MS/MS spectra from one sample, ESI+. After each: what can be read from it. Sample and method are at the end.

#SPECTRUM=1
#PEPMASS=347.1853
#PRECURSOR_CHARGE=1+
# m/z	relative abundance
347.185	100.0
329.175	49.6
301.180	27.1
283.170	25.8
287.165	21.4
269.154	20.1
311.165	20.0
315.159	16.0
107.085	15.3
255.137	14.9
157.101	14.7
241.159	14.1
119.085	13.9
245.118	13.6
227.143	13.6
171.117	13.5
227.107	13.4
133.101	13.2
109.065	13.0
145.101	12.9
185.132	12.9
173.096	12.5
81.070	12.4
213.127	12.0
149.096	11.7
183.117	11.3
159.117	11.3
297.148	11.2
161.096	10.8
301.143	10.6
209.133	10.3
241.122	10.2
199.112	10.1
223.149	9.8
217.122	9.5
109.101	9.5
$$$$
Ion formula C20H27O5+; adduct and structure open. (p = 1.00). Observed at 8.4 min.
Peaks:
347.185 C20H27O5+ precursor
329.175 C20H25O4+ (H2O lost)
315.159 C19H23O4+ (CH4O lost)
311.165 C20H23O3+ (2 H2O lost)
301.180 C19H25O3+ (CH2O2 lost)
301.143 C18H21O4+ (C2H6O lost)
297.148 C19H21O3+ (CH6O2 lost)
287.165 C18H23O3+ (C2H4O2 lost)
283.170 C19H23O2+ (CH2O2 + H2O lost)
269.154 C18H21O2+ (C2H6O3 lost)
245.118 C15H17O3+
241.159 C17H21O+
241.122 C16H17O2+
227.143 C16H19O+
227.107 C15H15O2+
223.149 C17H19+
217.122 C14H17O2+
209.133 C16H17+
199.112 C14H15O+
185.132 C14H17+
183.117 C14H15+
173.096 C12H13O+
171.117 C13H15+
161.096 C11H13O+
159.117 C12H15+
157.101 C12H13+
149.096 C10H13O+
145.101 C11H13+
133.101 C10H13+
119.085 C9H11+
109.101 C8H13+
109.065 C7H9O+
107.085 C8H11+
81.070 C6H9+

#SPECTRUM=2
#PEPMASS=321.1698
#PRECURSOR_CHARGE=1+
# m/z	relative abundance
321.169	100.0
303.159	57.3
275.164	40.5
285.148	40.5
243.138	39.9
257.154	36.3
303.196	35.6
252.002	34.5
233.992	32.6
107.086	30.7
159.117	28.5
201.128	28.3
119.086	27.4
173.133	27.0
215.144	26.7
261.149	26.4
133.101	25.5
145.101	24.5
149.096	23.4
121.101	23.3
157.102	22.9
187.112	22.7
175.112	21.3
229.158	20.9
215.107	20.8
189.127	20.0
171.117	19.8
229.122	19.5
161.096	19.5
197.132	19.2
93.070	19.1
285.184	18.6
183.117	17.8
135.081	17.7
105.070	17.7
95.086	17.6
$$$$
Likely formula C18H24O5 ([M+H]+, ion C18H25O5+). (p = 0.87). Observed at 8.4 min.
Peaks:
321.169 C18H25O5+ precursor
303.159 C18H23O4+ (H2O lost)
285.148 C18H21O3+ (2 H2O lost)
275.164 C17H23O3+ (CH2O2 lost)
261.149 C16H21O3+ (C2H4O2 lost)
257.154 C17H21O2+ (CH2O2 + H2O lost)
243.138 C16H19O2+ (C2H6O3 lost)
229.122 C15H17O2+ (C3H8O3 lost)
215.144 C15H19O+
215.107 C14H15O2+
201.128 C14H17O+
197.132 C15H17+
189.127 C13H17O+
187.112 C13H15O+
183.117 C14H15+
175.112 C12H15O+
173.133 C13H17+
171.117 C13H15+
161.096 C11H13O+
159.117 C12H15+
157.102 C12H13+
149.096 C10H13O+
145.101 C11H13+
135.081 C9H11O+
133.101 C10H13+
121.101 C9H13+
119.086 C9H11+
107.086 C8H11+
105.070 C8H9+
95.086 C7H11+
93.070 C7H9+

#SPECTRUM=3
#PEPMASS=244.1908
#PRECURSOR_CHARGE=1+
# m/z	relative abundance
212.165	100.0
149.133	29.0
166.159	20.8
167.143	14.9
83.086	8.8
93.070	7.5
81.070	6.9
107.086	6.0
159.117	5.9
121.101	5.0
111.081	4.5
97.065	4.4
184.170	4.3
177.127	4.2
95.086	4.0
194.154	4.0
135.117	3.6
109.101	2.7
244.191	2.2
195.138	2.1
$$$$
Likely formula C13H25NO3 ([M+H]+, ion C13H26NO3+). (p = 1.00). Observed at 8.4 min.
Peaks:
244.191 C13H26NO3+ precursor
212.165 C12H22NO2+ (CH4O lost)
184.170 C11H22NO+ (C2H4O2 lost)
177.127 C12H17O+ (CH9NO2 lost)
167.143 C11H19O+ (C2H7NO2 lost)
166.159 C11H20N+ (C2H6O3 lost)
159.117 C12H15+ (CH11NO3 lost)
149.133 C11H17+ (C2H9NO3 lost)
121.101 C9H13+
111.081 C7H11O+
107.086 C8H11+
97.065 C6H9O+
95.086 C7H11+
93.070 C7H9+
83.086 C6H11+
81.070 C6H9+

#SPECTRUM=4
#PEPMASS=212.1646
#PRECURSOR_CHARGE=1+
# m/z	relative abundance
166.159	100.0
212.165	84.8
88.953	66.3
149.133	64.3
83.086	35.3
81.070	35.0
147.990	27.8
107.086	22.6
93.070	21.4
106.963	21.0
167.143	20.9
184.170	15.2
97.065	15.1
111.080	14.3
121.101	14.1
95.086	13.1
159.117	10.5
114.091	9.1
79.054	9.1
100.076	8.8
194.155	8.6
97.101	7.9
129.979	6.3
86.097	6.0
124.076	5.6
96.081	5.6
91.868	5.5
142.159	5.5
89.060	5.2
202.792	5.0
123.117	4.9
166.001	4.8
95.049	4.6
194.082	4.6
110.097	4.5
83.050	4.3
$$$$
Ion formula C12H22NO2+; adduct and structure open. (p = 1.00). Observed at 8.4 min.
Possible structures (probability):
azacyclotridecane-2,13-dione, O=C1CCCCCCCCCCC(=O)N1 as [M+H]+ (16%)
12-amino-12-oxododecanoic acid, NC(=O)CCCCCCCCCCC(=O)O as [M+H-H2O]+ (in silico) (9%)
not listed (75%)
Peaks:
212.165 C12H22NO2+ precursor
194.155 C12H20NO+ (H2O lost)
184.170 C11H22NO+ (CO lost)
167.143 C11H19O+ (CH3NO lost)
166.159 C11H20N+ (CH2O2 lost)
159.117 C12H15+ (2 H2O + NH3 lost)
149.133 C11H17+ (CH5NO2 lost)
142.159 C9H20N+ (C3H2O2 lost)
124.076 C7H10NO+ (C5H12O lost)
123.117 C9H15+ (C3H7NO2 lost)
121.101 C9H13+ (C3H9NO2 lost)
114.091 C6H12NO+ (C6H10O lost)
111.080 C7H11O+
110.097 C7H12N+
107.086 C8H11+
100.076 C5H10NO+
97.101 C7H13+
97.065 C6H9O+
96.081 C6H10N+
95.086 C7H11+
95.049 C6H7O+
93.070 C7H9+
86.097 C5H12N+
83.086 C6H11+
83.050 C5H7O+
81.070 C6H9+
79.054 C6H7+

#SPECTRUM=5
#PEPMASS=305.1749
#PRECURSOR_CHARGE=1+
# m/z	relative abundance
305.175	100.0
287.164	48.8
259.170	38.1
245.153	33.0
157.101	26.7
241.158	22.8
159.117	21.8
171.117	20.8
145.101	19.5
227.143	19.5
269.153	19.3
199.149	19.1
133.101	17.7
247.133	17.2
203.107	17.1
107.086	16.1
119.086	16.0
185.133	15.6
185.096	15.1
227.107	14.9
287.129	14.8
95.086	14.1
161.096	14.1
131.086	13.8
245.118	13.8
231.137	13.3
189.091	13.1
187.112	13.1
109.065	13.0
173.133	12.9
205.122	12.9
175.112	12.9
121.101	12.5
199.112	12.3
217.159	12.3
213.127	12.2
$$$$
Ion formula C18H25O4+; adduct and structure open. (p = 1.00). Observed at 8.5 min.
Peaks:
305.175 C18H25O4+ precursor
287.164 C18H23O3+ (H2O lost)
269.153 C18H21O2+ (2 H2O lost)
259.170 C17H23O2+ (CH2O2 lost)
247.133 C15H19O3+ (C3H6O lost)
245.153 C16H21O2+ (C2H4O2 lost)
245.118 C15H17O3+ (C3H8O lost)
241.158 C17H21O+ (CH2O2 + H2O lost)
227.143 C16H19O+ (C2H6O3 lost)
227.107 C15H15O2+ (C3H10O2 lost)
217.159 C15H21O+ (C3H4O3 lost)
213.127 C15H17O+ (C3H8O3 lost)
205.122 C13H17O2+
203.107 C13H15O2+
199.149 C15H19+
199.112 C14H15O+
189.091 C12H13O2+
187.112 C13H15O+
185.133 C14H17+
185.096 C13H13O+
175.112 C12H15O+
173.133 C13H17+
171.117 C13H15+
161.096 C11H13O+
159.117 C12H15+
157.101 C12H13+
145.101 C11H13+
133.101 C10H13+
131.086 C10H11+
121.101 C9H13+
119.086 C9H11+
109.065 C7H9O+
107.086 C8H11+
95.086 C7H11+

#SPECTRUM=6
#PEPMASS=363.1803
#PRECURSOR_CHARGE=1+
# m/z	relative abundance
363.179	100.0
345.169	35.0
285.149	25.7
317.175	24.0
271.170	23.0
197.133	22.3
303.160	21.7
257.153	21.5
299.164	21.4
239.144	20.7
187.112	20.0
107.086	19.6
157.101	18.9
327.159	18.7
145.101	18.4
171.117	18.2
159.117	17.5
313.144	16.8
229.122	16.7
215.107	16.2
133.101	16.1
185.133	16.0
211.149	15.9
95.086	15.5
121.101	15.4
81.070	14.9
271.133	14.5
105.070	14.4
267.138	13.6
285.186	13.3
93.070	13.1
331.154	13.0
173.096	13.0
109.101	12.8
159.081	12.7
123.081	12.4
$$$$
Likely formula C20H26O6 ([M+H]+, ion C20H27O6+). (p = 0.83). Observed at 8.5 min.
Peaks:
363.179 C20H27O6+ precursor
345.169 C20H25O5+ (H2O lost)
331.154 C19H23O5+ (CH4O lost)
327.159 C20H23O4+ (2 H2O lost)
317.175 C19H25O4+ (CH2O2 lost)
313.144 C19H21O4+ (CH6O2 lost)
303.160 C18H23O4+ (C2H4O2 lost)
299.164 C19H23O3+ (CH2O2 + H2O lost)
285.186 C19H25O2+ (CH2O4 lost)
285.149 C18H21O3+ (C2H6O3 lost)
271.170 C18H23O2+ (C2H4O4 lost)
271.133 C17H19O3+ (C3H8O3 lost)
267.138 C18H19O2+ (C2H8O4 lost)
257.153 C17H21O2+
239.144 C17H19O+
229.122 C15H17O2+
215.107 C14H15O2+
211.149 C16H19+
197.133 C15H17+
187.112 C13H15O+
185.133 C14H17+
173.096 C12H13O+
171.117 C13H15+
159.117 C12H15+
159.081 C11H11O+
157.101 C12H13+
145.101 C11H13+
133.101 C10H13+
123.081 C8H11O+
121.101 C9H13+
109.101 C8H13+
107.086 C8H11+
105.070 C8H9+
95.086 C7H11+
93.070 C7H9+
81.070 C6H9+

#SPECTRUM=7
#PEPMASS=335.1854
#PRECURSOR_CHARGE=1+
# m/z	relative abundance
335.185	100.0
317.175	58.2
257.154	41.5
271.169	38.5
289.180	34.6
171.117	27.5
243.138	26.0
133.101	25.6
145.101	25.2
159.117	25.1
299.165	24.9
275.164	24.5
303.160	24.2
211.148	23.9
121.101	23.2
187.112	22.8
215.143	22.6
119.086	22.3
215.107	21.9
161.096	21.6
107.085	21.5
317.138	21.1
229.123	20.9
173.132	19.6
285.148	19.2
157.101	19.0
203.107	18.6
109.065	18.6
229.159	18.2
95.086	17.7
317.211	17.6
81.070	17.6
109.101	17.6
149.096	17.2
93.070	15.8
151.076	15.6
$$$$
Ion formula C19H27O5+; adduct and structure open. (p = 1.00). Observed at 8.5 min.
Peaks:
335.185 C19H27O5+ precursor
317.175 C19H25O4+ (H2O lost)
303.160 C18H23O4+ (CH4O lost)
299.165 C19H23O3+ (2 H2O lost)
289.180 C18H25O3+ (CH2O2 lost)
285.148 C18H21O3+ (CH6O2 lost)
275.164 C17H23O3+ (C2H4O2 lost)
271.169 C18H23O2+ (CH2O2 + H2O lost)
257.154 C17H21O2+ (C2H6O3 lost)
243.138 C16H19O2+ (C3H8O3 lost)
229.159 C16H21O+
229.123 C15H17O2+
215.143 C15H19O+
215.107 C14H15O2+
211.148 C16H19+
203.107 C13H15O2+
187.112 C13H15O+
173.132 C13H17+
171.117 C13H15+
161.096 C11H13O+
159.117 C12H15+
157.101 C12H13+
151.076 C9H11O2+
149.096 C10H13O+
145.101 C11H13+
133.101 C10H13+
121.101 C9H13+
119.086 C9H11+
109.101 C8H13+
109.065 C7H9O+
107.085 C8H11+
95.086 C7H11+
93.070 C7H9+
81.070 C6H9+

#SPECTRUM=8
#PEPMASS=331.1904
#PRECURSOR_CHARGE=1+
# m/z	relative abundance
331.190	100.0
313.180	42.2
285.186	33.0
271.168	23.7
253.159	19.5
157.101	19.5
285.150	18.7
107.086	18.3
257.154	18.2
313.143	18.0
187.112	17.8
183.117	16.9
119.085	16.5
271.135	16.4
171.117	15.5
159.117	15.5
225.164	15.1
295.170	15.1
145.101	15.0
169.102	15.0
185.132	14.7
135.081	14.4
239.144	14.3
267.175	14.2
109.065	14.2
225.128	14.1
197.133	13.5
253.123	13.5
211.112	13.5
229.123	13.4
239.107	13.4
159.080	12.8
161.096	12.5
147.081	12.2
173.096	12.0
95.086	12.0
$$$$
Ion formula C20H27O4+; adduct and structure open. (p = 1.00). Observed at 8.5 min.
Peaks:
331.190 C20H27O4+ precursor
313.180 C20H25O3+ (H2O lost)
295.170 C20H23O2+ (2 H2O lost)
285.186 C19H25O2+ (CH2O2 lost)
285.150 C18H21O3+ (C2H6O lost)
267.175 C19H23O+ (CH2O2 + H2O lost)
257.154 C17H21O2+ (C3H6O2 lost)
253.159 C18H21O+ (C2H6O3 lost)
253.123 C17H17O2+ (C3H10O2 lost)
239.144 C17H19O+ (C3H8O3 lost)
229.123 C15H17O2+
225.164 C17H21+
225.128 C16H17O+
211.112 C15H15O+
197.133 C15H17+
187.112 C13H15O+
185.132 C14H17+
183.117 C14H15+
173.096 C12H13O+
171.117 C13H15+
169.102 C13H13+
161.096 C11H13O+
159.117 C12H15+
159.080 C11H11O+
157.101 C12H13+
147.081 C10H11O+
145.101 C11H13+
135.081 C9H11O+
119.085 C9H11+
109.065 C7H9O+
107.086 C8H11+
95.086 C7H11+

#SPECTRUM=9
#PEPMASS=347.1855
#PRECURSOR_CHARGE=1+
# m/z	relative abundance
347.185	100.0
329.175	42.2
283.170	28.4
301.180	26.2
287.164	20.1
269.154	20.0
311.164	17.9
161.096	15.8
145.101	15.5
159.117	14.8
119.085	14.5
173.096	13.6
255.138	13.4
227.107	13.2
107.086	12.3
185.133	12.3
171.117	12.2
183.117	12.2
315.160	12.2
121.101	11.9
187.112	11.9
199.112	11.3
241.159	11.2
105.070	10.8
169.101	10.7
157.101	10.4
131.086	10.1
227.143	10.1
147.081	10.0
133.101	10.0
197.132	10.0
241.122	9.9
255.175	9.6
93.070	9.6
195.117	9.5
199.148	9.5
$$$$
Ion formula C20H27O5+; adduct and structure open. (p = 1.00). Observed at 8.5 min.
Peaks:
347.185 C20H27O5+ precursor
329.175 C20H25O4+ (H2O lost)
315.160 C19H23O4+ (CH4O lost)
311.164 C20H23O3+ (2 H2O lost)
301.180 C19H25O3+ (CH2O2 lost)
287.164 C18H23O3+ (C2H4O2 lost)
283.170 C19H23O2+ (CH2O2 + H2O lost)
269.154 C18H21O2+ (C2H6O3 lost)
255.175 C18H23O+ (C2H4O4 lost)
255.138 C17H19O2+ (C3H8O3 lost)
241.159 C17H21O+
241.122 C16H17O2+
227.143 C16H19O+
227.107 C15H15O2+
199.148 C15H19+
199.112 C14H15O+
197.132 C15H17+
195.117 C15H15+
187.112 C13H15O+
185.133 C14H17+
183.117 C14H15+
173.096 C12H13O+
171.117 C13H15+
169.101 C13H13+
161.096 C11H13O+
159.117 C12H15+
157.101 C12H13+
147.081 C10H11O+
145.101 C11H13+
133.101 C10H13+
131.086 C10H11+
121.101 C9H13+
119.085 C9H11+
107.086 C8H11+
105.070 C8H9+
93.070 C7H9+

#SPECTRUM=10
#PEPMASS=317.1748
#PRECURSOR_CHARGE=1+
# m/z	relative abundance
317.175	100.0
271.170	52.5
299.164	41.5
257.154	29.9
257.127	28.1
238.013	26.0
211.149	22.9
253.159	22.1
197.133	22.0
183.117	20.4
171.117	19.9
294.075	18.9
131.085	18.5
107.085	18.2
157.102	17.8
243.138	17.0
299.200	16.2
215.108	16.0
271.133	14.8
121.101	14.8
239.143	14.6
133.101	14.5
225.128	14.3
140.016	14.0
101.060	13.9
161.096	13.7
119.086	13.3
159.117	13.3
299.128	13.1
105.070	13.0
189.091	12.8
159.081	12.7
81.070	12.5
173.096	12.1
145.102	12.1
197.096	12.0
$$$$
Ion formula C19H25O4+; adduct and structure open. (p = 1.00). Observed at 8.5 min.
Peaks:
317.175 C19H25O4+ precursor
299.164 C19H23O3+ (H2O lost)
271.170 C18H23O2+ (CH2O2 lost)
271.133 C17H19O3+ (C2H6O lost)
257.154 C17H21O2+ (C2H4O2 lost)
253.159 C18H21O+ (CH2O2 + H2O lost)
243.138 C16H19O2+ (C3H6O2 lost)
239.143 C17H19O+ (C2H6O3 lost)
225.128 C16H17O+ (C3H8O3 lost)
215.108 C14H15O2+
211.149 C16H19+
197.133 C15H17+
197.096 C14H13O+
189.091 C12H13O2+
183.117 C14H15+
173.096 C12H13O+
171.117 C13H15+
161.096 C11H13O+
159.117 C12H15+
159.081 C11H11O+
157.102 C12H13+
145.102 C11H13+
133.101 C10H13+
131.085 C10H11+
121.101 C9H13+
119.086 C9H11+
107.085 C8H11+
105.070 C8H9+
101.060 C5H9O2+
81.070 C6H9+

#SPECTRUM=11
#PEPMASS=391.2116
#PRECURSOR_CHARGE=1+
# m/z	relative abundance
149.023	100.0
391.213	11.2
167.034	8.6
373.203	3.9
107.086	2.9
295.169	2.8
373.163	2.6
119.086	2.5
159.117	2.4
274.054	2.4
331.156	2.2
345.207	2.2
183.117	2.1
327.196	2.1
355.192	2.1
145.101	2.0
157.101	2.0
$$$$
Ion formula C22H31O6+; adduct and structure open. (p = 1.00). Observed at 8.5 min.
Peaks:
391.213 C22H31O6+ precursor
167.034 C8H7O4+
149.023 C8H5O3+

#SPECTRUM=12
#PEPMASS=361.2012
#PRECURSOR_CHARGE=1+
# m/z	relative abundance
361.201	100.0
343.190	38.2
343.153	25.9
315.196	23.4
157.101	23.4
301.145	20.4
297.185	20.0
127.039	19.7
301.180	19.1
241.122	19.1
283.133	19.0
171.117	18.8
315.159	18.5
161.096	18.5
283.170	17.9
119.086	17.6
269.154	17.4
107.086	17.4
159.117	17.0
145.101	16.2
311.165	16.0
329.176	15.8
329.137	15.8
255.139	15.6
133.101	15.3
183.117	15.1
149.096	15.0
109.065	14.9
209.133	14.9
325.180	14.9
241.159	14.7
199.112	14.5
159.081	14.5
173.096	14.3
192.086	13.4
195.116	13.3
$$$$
Ion formula C21H29O5+; adduct and structure open. (p = 1.00). Observed at 8.5 min.
Peaks:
361.201 C21H29O5+ precursor
343.190 C21H27O4+ (H2O lost)
329.176 C20H25O4+ (CH4O lost)
325.180 C21H25O3+ (2 H2O lost)
315.196 C20H27O3+ (CH2O2 lost)
315.159 C19H23O4+ (C2H6O lost)
311.165 C20H23O3+ (CH6O2 lost)
301.180 C19H25O3+ (C2H4O2 lost)
301.145 C18H21O4+ (C3H8O lost)
297.185 C20H25O2+ (CH2O2 + H2O lost)
283.170 C19H23O2+ (C2H6O3 lost)
283.133 C18H19O3+ (C3H10O2 lost)
269.154 C18H21O2+ (C3H8O3 lost)
255.139 C17H19O2+
241.159 C17H21O+
241.122 C16H17O2+
209.133 C16H17+
199.112 C14H15O+
195.116 C15H15+
183.117 C14H15+
173.096 C12H13O+
171.117 C13H15+
161.096 C11H13O+
159.117 C12H15+
159.081 C11H11O+
157.101 C12H13+
149.096 C10H13O+
145.101 C11H13+
133.101 C10H13+
127.039 C6H7O3+
119.086 C9H11+
109.065 C7H9O+
107.086 C8H11+

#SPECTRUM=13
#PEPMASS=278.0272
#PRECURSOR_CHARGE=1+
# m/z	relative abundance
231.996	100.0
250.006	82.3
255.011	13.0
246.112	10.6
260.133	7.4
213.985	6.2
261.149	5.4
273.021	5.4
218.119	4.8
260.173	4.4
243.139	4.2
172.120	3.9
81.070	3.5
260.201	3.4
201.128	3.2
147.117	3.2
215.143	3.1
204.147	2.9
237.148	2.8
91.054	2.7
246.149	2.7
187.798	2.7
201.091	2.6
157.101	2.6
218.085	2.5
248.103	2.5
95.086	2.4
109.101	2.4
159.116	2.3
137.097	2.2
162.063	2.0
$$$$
No confident match or formula. Observed at 8.5 min.

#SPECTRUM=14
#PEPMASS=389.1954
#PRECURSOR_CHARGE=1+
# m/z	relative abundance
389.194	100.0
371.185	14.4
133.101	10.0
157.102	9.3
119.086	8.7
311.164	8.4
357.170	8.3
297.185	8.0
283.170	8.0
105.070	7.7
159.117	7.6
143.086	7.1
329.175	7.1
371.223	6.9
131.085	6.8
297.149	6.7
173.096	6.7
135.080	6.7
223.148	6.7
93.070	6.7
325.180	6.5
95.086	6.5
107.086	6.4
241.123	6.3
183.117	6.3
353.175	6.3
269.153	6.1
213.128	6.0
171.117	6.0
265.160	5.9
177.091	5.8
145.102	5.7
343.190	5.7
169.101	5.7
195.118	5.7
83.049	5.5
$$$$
Ion formula C22H29O6+; adduct and structure open. (p = 1.00). Observed at 8.5 min.
Peaks:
389.194 C22H29O6+ precursor
371.185 C22H27O5+ (H2O lost)
357.170 C21H25O5+ (CH4O lost)
353.175 C22H25O4+ (2 H2O lost)
343.190 C21H27O4+ (CH2O2 lost)
329.175 C20H25O4+ (C2H4O2 lost)
325.180 C21H25O3+ (CH2O2 + H2O lost)
311.164 C20H23O3+ (C2H6O3 lost)
297.185 C20H25O2+ (C2H4O4 lost)
297.149 C19H21O3+ (C3H8O3 lost)
283.170 C19H23O2+
269.153 C18H21O2+
241.123 C16H17O2+
223.148 C17H19+
213.128 C15H17O+
195.118 C15H15+
183.117 C14H15+
177.091 C11H13O2+
173.096 C12H13O+
171.117 C13H15+
169.101 C13H13+
159.117 C12H15+
157.102 C12H13+
145.102 C11H13+
143.086 C11H11+
135.080 C9H11O+
133.101 C10H13+
131.085 C10H11+
119.086 C9H11+
107.086 C8H11+
105.070 C8H9+
95.086 C7H11+
93.070 C7H9+
83.049 C5H7O+

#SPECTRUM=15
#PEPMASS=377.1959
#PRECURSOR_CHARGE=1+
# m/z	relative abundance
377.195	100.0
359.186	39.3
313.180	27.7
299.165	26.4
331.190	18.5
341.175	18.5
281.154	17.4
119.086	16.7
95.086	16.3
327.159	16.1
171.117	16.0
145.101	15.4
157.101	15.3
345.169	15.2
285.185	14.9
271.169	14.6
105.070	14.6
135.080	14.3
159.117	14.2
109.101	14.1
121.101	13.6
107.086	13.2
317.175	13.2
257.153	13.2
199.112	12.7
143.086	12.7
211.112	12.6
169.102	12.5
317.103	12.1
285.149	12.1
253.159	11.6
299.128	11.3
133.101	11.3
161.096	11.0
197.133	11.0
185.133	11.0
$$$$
Ion formula C21H29O6+; adduct and structure open. (p = 1.00). Observed at 8.5 min.
Peaks:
377.195 C21H29O6+ precursor
359.186 C21H27O5+ (H2O lost)
345.169 C20H25O5+ (CH4O lost)
341.175 C21H25O4+ (2 H2O lost)
331.190 C20H27O4+ (CH2O2 lost)
327.159 C20H23O4+ (CH6O2 lost)
317.175 C19H25O4+ (C2H4O2 lost)
313.180 C20H25O3+ (CH2O2 + H2O lost)
299.165 C19H23O3+ (C2H6O3 lost)
299.128 C18H19O4+ (C3H10O2 lost)
285.185 C19H25O2+ (C2H4O4 lost)
285.149 C18H21O3+ (C3H8O3 lost)
281.154 C19H21O2+ (C2H8O4 lost)
271.169 C18H23O2+
257.153 C17H21O2+
253.159 C18H21O+
211.112 C15H15O+
199.112 C14H15O+
197.133 C15H17+
185.133 C14H17+
171.117 C13H15+
169.102 C13H13+
161.096 C11H13O+
159.117 C12H15+
157.101 C12H13+
145.101 C11H13+
143.086 C11H11+
135.080 C9H11O+
133.101 C10H13+
121.101 C9H13+
119.086 C9H11+
109.101 C8H13+
107.086 C8H11+
105.070 C8H9+
95.086 C7H11+

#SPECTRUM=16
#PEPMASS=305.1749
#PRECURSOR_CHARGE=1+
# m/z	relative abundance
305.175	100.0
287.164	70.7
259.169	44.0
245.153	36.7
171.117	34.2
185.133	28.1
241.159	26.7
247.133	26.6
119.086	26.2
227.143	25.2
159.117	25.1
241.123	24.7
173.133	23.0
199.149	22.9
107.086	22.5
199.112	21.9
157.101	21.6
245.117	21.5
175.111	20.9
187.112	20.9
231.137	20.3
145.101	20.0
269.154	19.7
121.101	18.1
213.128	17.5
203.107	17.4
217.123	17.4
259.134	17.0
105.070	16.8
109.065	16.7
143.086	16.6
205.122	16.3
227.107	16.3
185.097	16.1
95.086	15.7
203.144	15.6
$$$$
Ion formula C18H25O4+; adduct and structure open. (p = 1.00). Observed at 8.6 min.
Peaks:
305.175 C18H25O4+ precursor
287.164 C18H23O3+ (H2O lost)
269.154 C18H21O2+ (2 H2O lost)
259.169 C17H23O2+ (CH2O2 lost)
259.134 C16H19O3+ (C2H6O lost)
247.133 C15H19O3+ (C3H6O lost)
245.153 C16H21O2+ (C2H4O2 lost)
245.117 C15H17O3+ (C3H8O lost)
241.159 C17H21O+ (CH2O2 + H2O lost)
241.123 C16H17O2+ (C2H8O2 lost)
231.137 C15H19O2+ (C3H6O2 lost)
227.143 C16H19O+ (C2H6O3 lost)
227.107 C15H15O2+ (C3H10O2 lost)
217.123 C14H17O2+ (C4H8O2 lost)
213.128 C15H17O+ (C3H8O3 lost)
205.122 C13H17O2+
203.144 C14H19O+
203.107 C13H15O2+
199.149 C15H19+
199.112 C14H15O+
187.112 C13H15O+
185.133 C14H17+
185.097 C13H13O+
175.111 C12H15O+
173.133 C13H17+
171.117 C13H15+
159.117 C12H15+
157.101 C12H13+
145.101 C11H13+
143.086 C11H11+
121.101 C9H13+
119.086 C9H11+
109.065 C7H9O+
107.086 C8H11+
105.070 C8H9+
95.086 C7H11+

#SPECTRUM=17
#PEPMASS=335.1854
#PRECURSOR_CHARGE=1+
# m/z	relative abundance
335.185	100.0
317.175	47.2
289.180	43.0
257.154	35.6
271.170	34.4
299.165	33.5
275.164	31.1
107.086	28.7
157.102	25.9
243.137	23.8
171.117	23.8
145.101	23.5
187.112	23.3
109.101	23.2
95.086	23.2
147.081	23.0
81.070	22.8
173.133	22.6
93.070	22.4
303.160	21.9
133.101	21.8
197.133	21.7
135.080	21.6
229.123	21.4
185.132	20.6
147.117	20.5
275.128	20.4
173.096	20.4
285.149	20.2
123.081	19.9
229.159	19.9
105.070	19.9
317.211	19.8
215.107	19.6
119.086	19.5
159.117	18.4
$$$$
Ion formula C19H27O5+; adduct and structure open. (p = 1.00). Observed at 8.6 min.
Peaks:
335.185 C19H27O5+ precursor
317.175 C19H25O4+ (H2O lost)
303.160 C18H23O4+ (CH4O lost)
299.165 C19H23O3+ (2 H2O lost)
289.180 C18H25O3+ (CH2O2 lost)
285.149 C18H21O3+ (CH6O2 lost)
275.164 C17H23O3+ (C2H4O2 lost)
275.128 C16H19O4+ (C3H8O lost)
271.170 C18H23O2+ (CH2O2 + H2O lost)
257.154 C17H21O2+ (C2H6O3 lost)
243.137 C16H19O2+ (C3H8O3 lost)
229.159 C16H21O+
229.123 C15H17O2+
215.107 C14H15O2+
197.133 C15H17+
187.112 C13H15O+
185.132 C14H17+
173.133 C13H17+
173.096 C12H13O+
171.117 C13H15+
159.117 C12H15+
157.102 C12H13+
147.117 C11H15+
147.081 C10H11O+
145.101 C11H13+
135.080 C9H11O+
133.101 C10H13+
123.081 C8H11O+
119.086 C9H11+
109.101 C8H13+
107.086 C8H11+
105.070 C8H9+
95.086 C7H11+
93.070 C7H9+
81.070 C6H9+

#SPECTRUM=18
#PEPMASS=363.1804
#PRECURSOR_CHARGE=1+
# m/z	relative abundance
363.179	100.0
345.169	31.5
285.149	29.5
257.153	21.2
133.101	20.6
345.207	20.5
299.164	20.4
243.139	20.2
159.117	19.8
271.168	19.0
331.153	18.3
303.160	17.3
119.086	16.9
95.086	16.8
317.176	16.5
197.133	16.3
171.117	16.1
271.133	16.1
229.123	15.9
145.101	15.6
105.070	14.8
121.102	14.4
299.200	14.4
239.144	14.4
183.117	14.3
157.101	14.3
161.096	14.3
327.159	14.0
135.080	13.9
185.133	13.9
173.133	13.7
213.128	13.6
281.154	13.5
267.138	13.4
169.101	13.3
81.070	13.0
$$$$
Likely formula C20H26O6 ([M+H]+, ion C20H27O6+). (p = 0.78). Observed at 8.6 min.
Peaks:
363.179 C20H27O6+ precursor
345.169 C20H25O5+ (H2O lost)
327.159 C20H23O4+ (2 H2O lost)
317.176 C19H25O4+ (CH2O2 lost)
303.160 C18H23O4+ (C2H4O2 lost)
299.164 C19H23O3+ (CH2O2 + H2O lost)
285.149 C18H21O3+ (C2H6O3 lost)
281.154 C19H21O2+ (CH6O4 lost)
271.133 C17H19O3+ (C3H8O3 lost)
267.138 C18H19O2+ (C2H8O4 lost)
257.153 C17H21O2+
243.139 C16H19O2+
239.144 C17H19O+
229.123 C15H17O2+
213.128 C15H17O+
197.133 C15H17+
185.133 C14H17+
183.117 C14H15+
173.133 C13H17+
171.117 C13H15+
169.101 C13H13+
161.096 C11H13O+
159.117 C12H15+
157.101 C12H13+
145.101 C11H13+
135.080 C9H11O+
133.101 C10H13+
121.102 C9H13+
119.086 C9H11+
105.070 C8H9+
95.086 C7H11+
81.070 C6H9+

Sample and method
Source given for the study: environmental samples
Instrument: Q Exactive
Preparation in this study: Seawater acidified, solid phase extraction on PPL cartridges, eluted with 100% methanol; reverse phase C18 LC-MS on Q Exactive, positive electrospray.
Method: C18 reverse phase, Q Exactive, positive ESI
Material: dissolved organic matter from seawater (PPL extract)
Extract: solid phase extraction (PPL), methanol
Study: Lab ETNP 2017 and 2018
Repository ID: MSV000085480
